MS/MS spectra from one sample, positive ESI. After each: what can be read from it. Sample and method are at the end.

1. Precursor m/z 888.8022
263.2377 [1] / 575.5024 [11] <C37H67O4+>
577.5195 [2] <C37H69O4+> / 587.4979 [5] <C38H67O4+>
589.5166 [36] <C38H69O4+> / 591.5319 [27] <C38H71O4+>
601.5148 [20] <C39H69O4+> / 603.5315 [13] <C39H71O4+>
615.5326 [10] <C40H71O4+> / 617.5450 [2] <C40H73O4+>
853.7565 [1] / 871.7597 [7]
885.9581 [1] / 888.7967 [100] <C56H106NO6+ (precursor)>
Interpretation: The ion is C56H106NO6+. tR 10.6 min.

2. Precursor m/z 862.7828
549.4868 [4] <C35H65O4+> / 561.4857 [7] <C36H65O4+>
563.5026 [58] <C36H67O4+> / 565.5187 [25] <C36H69O4+>
575.5034 [25] <C37H67O4+> / 577.5187 [29] <C37H69O4+>
589.5182 [41] <C38H69O4+> / 591.5334 [8] <C38H71O4+>
603.5342 [19] <C39H71O4+> / 617.5499 [2]
845.7557 [4] <C54H101O6+ (NH3 lost)> / 860.0270 [2]
862.7828 [100] <C54H104NO6+ (precursor)>
Interpretation: Level 3: TG 51:2 | C54H100O6 | [M+NH4]+. tR 10.6 min.

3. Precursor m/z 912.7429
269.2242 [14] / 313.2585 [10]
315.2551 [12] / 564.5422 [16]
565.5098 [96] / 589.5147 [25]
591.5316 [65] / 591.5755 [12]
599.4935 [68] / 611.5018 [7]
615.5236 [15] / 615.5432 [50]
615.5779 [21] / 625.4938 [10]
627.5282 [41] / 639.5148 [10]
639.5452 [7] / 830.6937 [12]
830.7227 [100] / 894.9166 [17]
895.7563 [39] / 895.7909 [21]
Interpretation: Unassigned. tR 10.6 min.

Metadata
Sample origin: Homo sapiens
Sample metadata: material: plasma
Title: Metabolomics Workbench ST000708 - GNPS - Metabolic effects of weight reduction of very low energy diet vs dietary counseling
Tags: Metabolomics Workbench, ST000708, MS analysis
